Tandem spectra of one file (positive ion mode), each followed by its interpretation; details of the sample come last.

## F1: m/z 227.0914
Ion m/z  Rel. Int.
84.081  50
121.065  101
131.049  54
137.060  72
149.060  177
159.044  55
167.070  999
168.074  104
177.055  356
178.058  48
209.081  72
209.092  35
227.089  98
Ion C11H15O5+, likely [M+H]+ of C11H14O5; structure open. It comes off at 27 s.
Peak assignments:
121.065: C8H9O+ (loss of C3H6O4)
131.049: C9H7O+ (loss of C2H8O4)
137.060: C8H9O2+ (loss of C3H6O3)
149.060: C9H9O2+ (loss of C2H6O3)
159.044: C10H7O2+ (loss of CH8O3)
167.070: C9H11O3+ (loss of C2H4O2)
177.055: C10H9O3+ (loss of CH6O2)
209.081: C11H13O4+ (loss of H2O)
227.089: C11H15O5+ precursor

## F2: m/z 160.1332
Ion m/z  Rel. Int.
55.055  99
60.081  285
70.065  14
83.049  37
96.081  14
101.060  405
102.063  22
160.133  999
Composition C8H18NO2+; not identified further. It comes off at 17 s.
Peak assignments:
55.055: C4H7+ (loss of C4H11NO2)
60.081: C3H10N+ (loss of C5H8O2)
83.049: C5H7O+ (loss of C3H11NO)
101.060: C5H9O2+ (loss of C3H9N)
160.133: C8H18NO2+ precursor

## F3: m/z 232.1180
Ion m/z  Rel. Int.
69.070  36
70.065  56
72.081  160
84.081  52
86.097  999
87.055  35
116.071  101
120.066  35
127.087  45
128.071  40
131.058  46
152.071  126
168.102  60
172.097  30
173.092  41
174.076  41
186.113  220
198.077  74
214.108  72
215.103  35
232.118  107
Composition C10H18NO5+; not identified further. Likely class: Carboxylic acids and derivatives. It comes off at 19 s.
Peak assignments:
70.065: C4H8N+ (loss of C6H10O5)
72.081: C4H10N+ (loss of C6H8O5)
84.081: C5H10N+ (loss of C5H8O5)
86.097: C5H12N+ (loss of C5H6O5)
116.071: C5H10NO2+ (loss of C5H8O3)
128.071: C6H10NO2+ (loss of C4H8O3)
152.071: C8H10NO2+ (loss of C2H8O3)
168.102: C9H14NO2+ (loss of CH2O2 + H2O)
174.076: C7H12NO4+ (loss of C3H6O)
186.113: C9H16NO3+ (loss of CH2O2)
198.077: C9H12NO4+ (loss of CH6O)
214.108: C10H16NO4+ (loss of H2O)
232.118: C10H18NO5+ precursor

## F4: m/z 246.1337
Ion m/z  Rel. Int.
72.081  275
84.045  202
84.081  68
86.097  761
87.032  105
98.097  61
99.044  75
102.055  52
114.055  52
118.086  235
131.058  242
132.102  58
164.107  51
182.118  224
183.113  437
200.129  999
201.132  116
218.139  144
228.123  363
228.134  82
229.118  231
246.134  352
Composition C11H20NO5+; not identified further. Likely class: Carboxylic acids and derivatives. It comes off at 23 s.
Peak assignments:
72.081: C4H10N+ (loss of C7H10O5)
84.045: C4H6NO+ (loss of C7H14O4)
84.081: C5H10N+ (loss of C6H10O5)
86.097: C5H12N+ (loss of C6H8O5)
98.097: C6H12N+ (loss of C5H8O5)
99.044: C5H7O2+ (loss of C6H13NO3)
102.055: C4H8NO2+ (loss of C7H12O3)
114.055: C5H8NO2+ (loss of C6H12O3)
118.086: C5H12NO2+ (loss of C6H8O3)
132.102: C6H14NO2+ (loss of C5H6O3)
164.107: C10H14NO+ (loss of CH6O4)
182.118: C10H16NO2+ (loss of CH2O2 + H2O)
200.129: C10H18NO3+ (loss of CH2O2)
218.139: C10H20NO4+ (loss of CO)
228.123: C11H18NO4+ (loss of H2O)
246.134: C11H20NO5+ precursor

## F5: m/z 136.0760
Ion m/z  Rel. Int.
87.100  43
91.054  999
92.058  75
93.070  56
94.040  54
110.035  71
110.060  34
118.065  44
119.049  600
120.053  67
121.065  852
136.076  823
Composition C8H10NO+; not identified further. It comes off at 21 s.
Peak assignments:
91.054: C7H7+ (loss of CH3NO)
93.070: C7H9+ (loss of HNCO)
118.065: C8H8N+ (loss of H2O)
119.049: C8H7O+ (loss of NH3)
136.076: C8H10NO+ precursor

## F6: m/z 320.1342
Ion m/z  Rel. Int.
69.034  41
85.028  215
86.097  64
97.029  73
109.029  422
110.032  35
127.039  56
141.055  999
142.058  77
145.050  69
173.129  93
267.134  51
Ion C13H22NO8+, likely [M+NH4]+ of C13H18O8; structure open. Likely class: Organooxygen compounds. It comes off at 30 s.
Candidates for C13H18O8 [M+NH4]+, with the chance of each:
Methoxybenzenediol + O-Hex, COc1cc(O)ccc1OC1OC(CO)C(O)C(O)C1O 0.26
COc1cc(O)cc(OC2OC(CO)C(O)C(O)C2O)c1 0.13
Tachioside, COc1cc(OC2OC(CO)C(O)C(O)C2O)ccc1O 0.12
COc1ccc(O)c(OC2OC(CO)C(O)C(O)C2O)c1 0.07
COc1c(O)cccc1OC1OC(CO)C(O)C(O)C1O 0.06
other 0.36
Peak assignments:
69.034: C4H5O+
85.028: C4H5O2+
97.029: C5H5O2+
109.029: C6H5O2+
127.039: C6H7O3+ (loss of C7H15NO5)
141.055: C7H9O3+ (loss of C6H13NO5)
145.050: C6H9O4+ (loss of C7H13NO4)

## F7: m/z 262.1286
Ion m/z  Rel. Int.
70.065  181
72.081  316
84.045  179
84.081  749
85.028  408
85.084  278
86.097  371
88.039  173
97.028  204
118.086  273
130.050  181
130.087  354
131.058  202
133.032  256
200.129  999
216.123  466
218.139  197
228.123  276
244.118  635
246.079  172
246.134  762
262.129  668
Lipid: CAR 4:1;O2 (C11H19NO6, [M+H]+). It comes off at 19 s.
Peak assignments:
70.065: C4H8N+ (loss of C7H12O6)
72.081: C4H10N+ (loss of C7H10O6)
84.045: C4H6NO+ (loss of C7H14O5)
84.081: C5H10N+ (loss of C6H10O6)
85.028: C4H5O2+ (loss of C7H15NO4)
86.097: C5H12N+ (loss of C6H8O6)
88.039: C3H6NO2+ (loss of C8H14O4)
97.028: C5H5O2+ (loss of C6H15NO4)
118.086: C5H12NO2+ (loss of C6H8O4)
130.050: C5H8NO3+ (loss of C6H12O3)
130.087: C6H12NO2+ (loss of C5H8O4)
200.129: C10H18NO3+ (loss of CH2O3)
216.123: C10H18NO4+ (loss of CH2O2)
218.139: C10H20NO4+ (loss of CO2)
244.118: C11H18NO5+ (loss of H2O)
262.129: C11H20NO6+ precursor

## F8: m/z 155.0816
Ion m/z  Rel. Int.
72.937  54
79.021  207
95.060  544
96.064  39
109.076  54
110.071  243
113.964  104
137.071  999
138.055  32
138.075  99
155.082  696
Ion C7H11N2O2+, likely [M+H]+ of C7H10N2O2; structure open. It comes off at 17 s.
Candidates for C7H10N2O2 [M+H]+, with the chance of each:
3-(1-methylimidazol-4-yl)propanoic acid, Cn1cnc(CCC(=O)O)c1 0.13
other 0.87
Peak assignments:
95.060: C5H7N2+ (loss of C2H4O2)
109.076: C6H9N2+ (loss of CH2O2)
137.071: C7H9N2O+ (loss of H2O)
155.082: C7H11N2O2+ precursor

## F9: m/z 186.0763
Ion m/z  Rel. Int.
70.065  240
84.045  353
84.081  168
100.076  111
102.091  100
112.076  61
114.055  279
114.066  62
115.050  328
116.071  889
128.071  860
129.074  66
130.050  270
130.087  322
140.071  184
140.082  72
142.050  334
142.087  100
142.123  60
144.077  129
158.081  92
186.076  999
Tentative composition C8H12NO4+. It comes off at 19 s.
Peak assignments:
70.065: C4H8N+ (loss of C4H4O4)
84.045: C4H6NO+ (loss of C4H6O3)
84.081: C5H10N+ (loss of C3H2O4)
100.076: C5H10NO+ (loss of C3H2O3)
102.091: C5H12NO+ (loss of C3O3)
112.076: C6H10NO+ (loss of C2H2O3)
114.055: C5H8NO2+ (loss of C3H4O2)
116.071: C5H10NO2+ (loss of C3H2O2)
128.071: C6H10NO2+ (loss of C2H2O2)
130.050: C5H8NO3+ (loss of C3H4O)
130.087: C6H12NO2+ (loss of C2O2)
140.071: C7H10NO2+ (loss of CH2O2)
142.050: C6H8NO3+ (loss of C2H4O)
142.087: C7H12NO2+ (loss of CO2)
158.081: C7H12NO3+ (loss of CO)
186.076: C8H12NO4+ precursor

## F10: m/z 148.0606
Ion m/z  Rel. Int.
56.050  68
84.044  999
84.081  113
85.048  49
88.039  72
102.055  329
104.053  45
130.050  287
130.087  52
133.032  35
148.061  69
[M+H]+, C5H9NO4, NC(CCC(=O)O)C(=O)O, glutamic acid [level 2]. Class: Carboxylic acids and derivatives. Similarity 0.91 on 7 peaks. It comes off at 17 s.
Peak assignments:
56.050: C3H6N+ (loss of C2H4O4)
84.044: C4H6NO+ (loss of CH2O2 + H2O)
102.055: C4H8NO2+ (loss of CH2O2)
130.050: C5H8NO3+ (loss of H2O)
148.061: C5H10NO4+ precursor

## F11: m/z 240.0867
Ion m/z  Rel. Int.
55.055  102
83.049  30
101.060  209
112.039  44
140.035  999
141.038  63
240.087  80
Ion C11H14NO5+, likely [M+H]+ of C11H13NO5; structure open. Likely class: Pyridines and derivatives. It comes off at 22 s.
Peak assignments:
55.055: C4H7+ (loss of C7H7NO5)
101.060: C5H9O2+ (loss of C6H5NO3)
112.039: C5H6NO2+ (loss of C6H8O3)
140.035: C6H6NO3+ (loss of C5H8O2)
240.087: C11H14NO5+ precursor

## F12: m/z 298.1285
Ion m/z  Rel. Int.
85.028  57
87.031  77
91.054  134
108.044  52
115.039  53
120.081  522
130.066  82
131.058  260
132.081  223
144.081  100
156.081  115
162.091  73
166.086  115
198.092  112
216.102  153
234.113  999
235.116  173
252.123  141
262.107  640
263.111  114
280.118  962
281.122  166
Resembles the [M+H]+ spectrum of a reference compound (O=CC(NC(Cc1ccccc1)C(=O)O)C(O)C(O)C(O)CO, m/z 328.1391); the precursor differs by -CH2O. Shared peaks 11, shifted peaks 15. So [M+H]+ of C14H19NO6. Treat the relationship as a lead only. It comes off at 33 s.
Peak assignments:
85.028: C4H5O2+
91.054: C7H7+
120.081: C8H10N+ (loss of C6H10O6)
130.066: C9H8N+ (loss of C5H12O6)
132.081: C9H10N+ (loss of C5H10O6)
144.081: C10H10N+ (loss of C4H10O6)
156.081: C11H10N+ (loss of C3H10O6)
162.091: C10H12NO+ (loss of C4H8O5)
166.086: C9H12NO2+ (loss of C5H8O4)
198.092: C13H12NO+ (loss of CH8O5)
216.102: C13H14NO2+ (loss of CH6O4)
234.113: C13H16NO3+ (loss of CH2O2 + H2O)
252.123: C13H18NO4+ (loss of CH2O2)
262.107: C14H16NO4+ (loss of 2 H2O)
280.118: C14H18NO5+ (loss of H2O)

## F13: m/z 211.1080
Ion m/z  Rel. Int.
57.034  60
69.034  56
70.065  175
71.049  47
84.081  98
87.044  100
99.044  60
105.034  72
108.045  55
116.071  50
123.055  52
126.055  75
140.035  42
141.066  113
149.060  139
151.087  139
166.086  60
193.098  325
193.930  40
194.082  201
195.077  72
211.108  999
Composition C10H15N2O3+; not identified further. It comes off at 20 s.
Peak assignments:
57.034: C3H5O+ (loss of C7H10N2O2)
69.034: C4H5O+ (loss of C6H10N2O2)
70.065: C4H8N+ (loss of C6H7NO3)
71.049: C4H7O+ (loss of C6H8N2O2)
84.081: C5H10N+ (loss of C5H5NO3)
87.044: C4H7O2+ (loss of C6H8N2O)
99.044: C5H7O2+ (loss of C5H8N2O)
105.034: C7H5O+ (loss of C3H10N2O2)
108.045: C6H6NO+ (loss of C4H9NO2)
116.071: C5H10NO2+ (loss of C5H5NO)
123.055: C6H7N2O+ (loss of C4H8O2)
126.055: C6H8NO2+ (loss of C4H7NO)
140.035: C6H6NO3+ (loss of C4H9N)
141.066: C6H9N2O2+ (loss of C4H6O)
149.060: C9H9O2+ (loss of CH6N2O)
151.087: C8H11N2O+ (loss of C2H4O2)
166.086: C9H12NO2+ (loss of CH3NO)
193.098: C10H13N2O2+ (loss of H2O)
194.082: C10H12NO3+ (loss of NH3)
195.077: C9H11N2O3+ (loss of CH4)
211.108: C10H15N2O3+ precursor

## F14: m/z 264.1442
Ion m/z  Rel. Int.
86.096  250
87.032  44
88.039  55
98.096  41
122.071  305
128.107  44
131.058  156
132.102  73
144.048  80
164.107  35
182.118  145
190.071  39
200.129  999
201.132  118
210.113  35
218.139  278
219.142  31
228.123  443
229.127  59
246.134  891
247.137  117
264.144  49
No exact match. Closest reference: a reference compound, CC(C)CC(NC(C=O)C(O)C(O)C(O)CO)C(=O)O ([M+H]+ 294.1547), shifted by -30.0106 (-CH2O). (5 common, 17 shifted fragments) Ion C11H22NO6+, neutral C11H21NO6. Treat the relationship as a lead only. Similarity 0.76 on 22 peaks. It comes off at 23 s.
Peak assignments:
86.096: C5H12N+ (loss of C6H10O6)
88.039: C3H6NO2+ (loss of C8H16O4)
98.096: C6H12N+ (loss of C5H10O6)
128.107: C7H14NO+ (loss of C4H8O5)
132.102: C6H14NO2+ (loss of C5H8O4)
164.107: C10H14NO+ (loss of CH8O5)
182.118: C10H16NO2+ (loss of CH6O4)
190.071: C7H12NO5+ (loss of C4H10O)
200.129: C10H18NO3+ (loss of CH2O2 + H2O)
210.113: C11H16NO3+ (loss of 3 H2O)
218.139: C10H20NO4+ (loss of CH2O2)
228.123: C11H18NO4+ (loss of 2 H2O)
246.134: C11H20NO5+ (loss of H2O)
264.144: C11H22NO6+ precursor

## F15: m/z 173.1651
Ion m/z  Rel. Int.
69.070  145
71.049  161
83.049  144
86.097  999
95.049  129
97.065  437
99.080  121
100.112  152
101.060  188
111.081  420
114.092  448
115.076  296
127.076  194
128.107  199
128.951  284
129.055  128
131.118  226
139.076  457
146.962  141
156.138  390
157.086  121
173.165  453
Ion C9H21N2O+, likely [M+H]+ of C9H20N2O; structure open. It comes off at 28 s.
Peak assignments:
69.070: C5H9+ (loss of C4H12N2O)
71.049: C4H7O+ (loss of C5H14N2)
83.049: C5H7O+ (loss of C4H14N2)
86.097: C5H12N+ (loss of C4H9NO)
95.049: C6H7O+ (loss of C3H14N2)
99.080: C6H11O+ (loss of C3H10N2)
100.112: C6H14N+ (loss of C3H7NO)
114.092: C6H12NO+ (loss of C3H9N)
128.107: C7H14NO+ (loss of C2H7N)
131.118: C6H15N2O+ (loss of C3H6)
156.138: C9H18NO+ (loss of NH3)
173.165: C9H21N2O+ precursor

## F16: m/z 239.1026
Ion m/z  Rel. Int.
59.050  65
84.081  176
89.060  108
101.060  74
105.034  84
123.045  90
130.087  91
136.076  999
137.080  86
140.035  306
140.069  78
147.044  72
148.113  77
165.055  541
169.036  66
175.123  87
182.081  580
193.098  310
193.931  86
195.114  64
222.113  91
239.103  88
Formula C11H14N2O4, ion [M+H]+. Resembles Gly-Tyr (NCC(=O)NC(Cc1ccc(O)cc1)C(=O)O) but not peak for peak; possibly an isomer. Compound class: Organic acids and derivatives / Carboxylic acids and derivatives. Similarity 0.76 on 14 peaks. It comes off at 28 s.
Peak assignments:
84.081: C5H10N+ (loss of C6H5NO4)
123.045: C7H7O2+ (loss of C4H8N2O2)
130.087: C6H12NO2+ (loss of C5H3NO2)
136.076: C8H10NO+ (loss of C3H5NO3)
140.035: C6H6NO3+ (loss of C5H9NO)
147.044: C9H7O2+ (loss of C2H8N2O2)
165.055: C9H9O3+ (loss of C2H6N2O)
182.081: C9H12NO3+ (loss of C2H3NO)
193.098: C10H13N2O2+ (loss of CH2O2)
239.103: C11H15N2O4+ precursor

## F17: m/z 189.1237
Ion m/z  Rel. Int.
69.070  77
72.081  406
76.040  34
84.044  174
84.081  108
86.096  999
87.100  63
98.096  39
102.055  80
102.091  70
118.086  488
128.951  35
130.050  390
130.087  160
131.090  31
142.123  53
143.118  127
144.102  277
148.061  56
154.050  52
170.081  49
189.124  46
Ion C8H17N2O3+, likely [M+H]+ of C8H16N2O3; structure open. Likely class: Carboxylic acids and derivatives. It comes off at 22 s.
Candidates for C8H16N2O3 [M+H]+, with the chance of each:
Ala-Val, CC(N)C(=O)NC(C(=O)O)C(C)C 0.15
2-(3-aminopropanoylamino)-3-methylbutanoic acid, CC(C)C(NC(=O)CCN)C(=O)O 0.04
other 0.81
Peak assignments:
69.070: C5H9+ (loss of C3H8N2O3)
72.081: C4H10N+ (loss of C4H7NO3)
84.044: C4H6NO+ (loss of C4H11NO2)
84.081: C5H10N+ (loss of C3H7NO3)
86.096: C5H12N+ (loss of C3H5NO3)
102.055: C4H8NO2+ (loss of C4H9NO)
102.091: C5H12NO+ (loss of C3H5NO2)
118.086: C5H12NO2+ (loss of C3H5NO)
130.050: C5H8NO3+ (loss of C3H9N)
130.087: C6H12NO2+ (loss of C2H5NO)
143.118: C7H15N2O+ (loss of CH2O2)
144.102: C7H14NO2+ (loss of CH3NO)
189.124: C8H17N2O3+ precursor

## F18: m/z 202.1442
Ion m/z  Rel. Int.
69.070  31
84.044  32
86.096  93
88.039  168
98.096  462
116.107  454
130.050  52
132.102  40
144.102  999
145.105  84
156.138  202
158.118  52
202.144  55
Ion C10H20NO3+, likely [M+H]+ of C10H19NO3; structure open. Likely class: Carboxylic acids and derivatives. It comes off at 30 s.
Candidates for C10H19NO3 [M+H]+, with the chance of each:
CC(=O)CCNC(CC(C)C)C(=O)O (in silico) 0.07
CCC(C)C(NCCC(C)=O)C(=O)O (in silico) 0.05
other 0.88
Peak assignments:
86.096: C5H12N+ (loss of C5H8O3)
88.039: C3H6NO2+ (loss of C7H14O)
98.096: C6H12N+ (loss of C4H8O3)
116.107: C6H14NO+ (loss of C4H6O2)
130.050: C5H8NO3+ (loss of C5H12)
132.102: C6H14NO2+ (loss of C4H6O)
144.102: C7H14NO2+ (loss of C3H6O)
156.138: C9H18NO+ (loss of CH2O2)
158.118: C8H16NO2+ (loss of C2H4O)
202.144: C10H20NO3+ precursor

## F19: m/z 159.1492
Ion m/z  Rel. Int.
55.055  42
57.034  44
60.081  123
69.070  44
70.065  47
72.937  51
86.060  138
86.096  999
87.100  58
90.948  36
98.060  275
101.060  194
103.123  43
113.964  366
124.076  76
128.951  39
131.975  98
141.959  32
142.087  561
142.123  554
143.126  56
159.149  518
[M+H]+, C8H18N2O, CCC(=O)NCCCCCN, C3:0 Cadaverine [level 2]. It comes off at 21 s.
Peak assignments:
57.034: C3H5O+ (loss of C5H14N2)
60.081: C3H10N+ (loss of C5H9NO)
69.070: C5H9+ (loss of C3H10N2O)
70.065: C4H8N+ (loss of C4H11NO)
86.060: C4H8NO+ (loss of C4H11N)
86.096: C5H12N+ (loss of C3H7NO)
103.123: C5H15N2+ (loss of C3H4O)
142.123: C8H16NO+ (loss of NH3)
159.149: C8H19N2O+ precursor

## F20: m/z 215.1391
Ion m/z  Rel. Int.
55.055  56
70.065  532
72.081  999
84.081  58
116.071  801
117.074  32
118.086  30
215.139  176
[M+H]+ of Valylproline (C10H18N2O3); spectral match. CC(C)C(N)C(=O)N1CCCC1C(=O)O. Belongs to Organic acids and derivatives > Carboxylic acids and derivatives. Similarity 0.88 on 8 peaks. It comes off at 25 s.
Peak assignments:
55.055: C4H7+ (loss of C6H12N2O3)
70.065: C4H8N+ pyrrolinium (proline/pyrrolidine immonium)
72.081: C4H10N+ valine immonium
84.081: C5H10N+ (loss of C5H9NO3)
116.071: C5H10NO2+ (loss of C5H9NO)
118.086: C5H12NO2+ (loss of C5H7NO)
215.139: C10H19N2O3+ precursor

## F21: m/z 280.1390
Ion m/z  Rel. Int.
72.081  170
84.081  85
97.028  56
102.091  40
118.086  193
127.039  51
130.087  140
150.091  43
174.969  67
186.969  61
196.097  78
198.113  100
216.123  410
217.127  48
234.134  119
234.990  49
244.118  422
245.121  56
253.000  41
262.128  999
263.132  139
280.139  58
Ion C11H22NO7+, likely [M+H]+ of C11H21NO7; structure open. Likely class: Carboxylic acids and derivatives. It comes off at 18 s.
Candidates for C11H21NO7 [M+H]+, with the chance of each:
N-(1-Deoxy-1-fructosyl)valine, CC(C)C(NCC1(O)OC(CO)C(O)C1O)C(=O)O 0.16
CC(C)C(NCC(=O)C(O)C(O)C(O)CO)C(=O)O 0.08
N-(1-deoxy-fructopyranos-1-yl)-valine betaine, CC(C)C(NCC1(O)OCC(O)C(O)C1O)C(=O)O 0.07
other 0.69
Peak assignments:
72.081: C4H10N+
84.081: C5H10N+ (loss of C6H12O7)
97.028: C5H5O2+ (loss of C6H17NO5)
102.091: C5H12NO+ (loss of C6H10O6)
118.086: C5H12NO2+ (loss of C6H10O5)
127.039: C6H7O3+ (loss of C5H15NO4)
130.087: C6H12NO2+ (loss of C5H10O5)
150.091: C9H12NO+ (loss of C2H10O6)
196.097: C10H14NO3+ (loss of CH8O4)
198.113: C10H16NO3+ (loss of CH6O4)
216.123: C10H18NO4+ (loss of CH2O2 + H2O)
234.134: C10H20NO5+ (loss of CH2O2)
244.118: C11H18NO5+ (loss of 2 H2O)
262.128: C11H20NO6+ (loss of H2O)
280.139: C11H22NO7+ precursor

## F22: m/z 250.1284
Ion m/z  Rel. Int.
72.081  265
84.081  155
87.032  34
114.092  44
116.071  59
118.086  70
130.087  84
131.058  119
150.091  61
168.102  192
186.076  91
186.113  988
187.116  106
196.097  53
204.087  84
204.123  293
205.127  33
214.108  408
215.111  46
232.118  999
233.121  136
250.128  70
Ion C10H20NO6+, likely [M+H]+ of C10H19NO6; structure open. Likely class: Carboxylic acids and derivatives. It comes off at 18 s.
Candidates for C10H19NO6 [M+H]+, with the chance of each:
CC(C)C(NCC1(O)OCC(O)C1O)C(=O)O (in silico) 0.14
CC(C)C(NCC(=O)C(O)C(O)CO)C(=O)O 0.13
O=C(O)CCCCNCC1(O)OCC(O)C1O 0.04
other 0.69
Peak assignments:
72.081: C4H10N+ (loss of C6H10O6)
84.081: C5H10N+ (loss of C5H10O6)
114.092: C6H12NO+ (loss of C4H8O5)
116.071: C5H10NO2+ (loss of C5H10O4)
118.086: C5H12NO2+ (loss of C5H8O4)
130.087: C6H12NO2+ (loss of C4H8O4)
150.091: C9H12NO+ (loss of CH8O5)
168.102: C9H14NO2+ (loss of CH6O4)
186.076: C8H12NO4+ (loss of C2H8O2)
186.113: C9H16NO3+ (loss of CH2O2 + H2O)
196.097: C10H14NO3+ (loss of 3 H2O)
204.087: C8H14NO5+ (loss of C2H6O)
204.123: C9H18NO4+ (loss of CH2O2)
214.108: C10H16NO4+ (loss of 2 H2O)
232.118: C10H18NO5+ (loss of H2O)
250.128: C10H20NO6+ precursor

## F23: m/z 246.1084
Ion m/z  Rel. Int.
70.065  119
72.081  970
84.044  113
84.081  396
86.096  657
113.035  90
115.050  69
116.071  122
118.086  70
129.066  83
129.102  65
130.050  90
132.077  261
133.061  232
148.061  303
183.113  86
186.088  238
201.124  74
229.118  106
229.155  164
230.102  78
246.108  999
Composition C9H16N3O5+; not identified further. It comes off at 18 s.
Peak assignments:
70.065: C4H8N+ (loss of C5H8N2O5)
72.081: C4H10N+ (loss of C5H6N2O5)
84.044: C4H6NO+ (loss of C5H10N2O4)
84.081: C5H10N+ (loss of C4H6N2O5)
86.096: C5H12N+ (loss of C4H4N2O5)
113.035: C4H5N2O2+ (loss of C5H11NO3)
115.050: C4H7N2O2+ (loss of C5H9NO3)
116.071: C5H10NO2+ (loss of C4H6N2O3)
118.086: C5H12NO2+ (loss of C4H4N2O3)
129.066: C5H9N2O2+ (loss of C4H7NO3)
129.102: C6H13N2O+ (loss of C3H3NO4)
130.050: C5H8NO3+ (loss of C4H8N2O2)
132.077: C4H10N3O2+ (loss of C5H6O3)
133.061: C4H9N2O3+ (loss of C5H7NO2)
148.061: C5H10NO4+ (loss of C4H6N2O)
186.088: C7H12N3O3+ (loss of C2H4O2)
246.108: C9H16N3O5+ precursor

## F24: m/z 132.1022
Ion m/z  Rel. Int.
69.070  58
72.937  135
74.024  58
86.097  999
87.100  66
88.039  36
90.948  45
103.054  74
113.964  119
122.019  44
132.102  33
Ion C6H14NO2+, likely [M+H]+ of C6H13NO2; structure open. Likely class: Carboxylic acids and derivatives. It comes off at 32 s.
Candidates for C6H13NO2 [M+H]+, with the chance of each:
Leucine, CC(C)CC(N)C(=O)O 0.11
Isoleucine, CCC(C)C(N)C(=O)O 0.11
Norleucine, CCCCC(N)C(=O)O 0.05
other 0.73
Peak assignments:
69.070: C5H9+ (loss of CH5NO2)
74.024: C2H4NO2+ (loss of C4H10)
86.097: C5H12N+ (loss of CH2O2)
132.102: C6H14NO2+ precursor

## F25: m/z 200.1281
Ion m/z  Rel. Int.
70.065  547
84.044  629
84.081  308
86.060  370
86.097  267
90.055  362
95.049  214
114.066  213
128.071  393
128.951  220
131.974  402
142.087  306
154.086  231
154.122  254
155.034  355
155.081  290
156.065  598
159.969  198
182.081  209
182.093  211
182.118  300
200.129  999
Composition C10H18NO3+; not identified further. It comes off at 22 s.
Peak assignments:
70.065: C4H8N+ (loss of C6H10O3)
84.044: C4H6NO+ (loss of C6H12O2)
84.081: C5H10N+ (loss of C5H8O3)
86.060: C4H8NO+ (loss of C6H10O2)
86.097: C5H12N+ (loss of C5H6O3)
90.055: C3H8NO2+ (loss of C7H10O)
95.049: C6H7O+ (loss of C4H11NO2)
128.071: C6H10NO2+ (loss of C4H8O)
142.087: C7H12NO2+ (loss of C3H6O)
154.086: C8H12NO2+ (loss of C2H6O)
154.122: C9H16NO+ (loss of CH2O2)
156.065: C7H10NO3+ (loss of C3H8)
182.118: C10H16NO2+ (loss of H2O)
200.129: C10H18NO3+ precursor
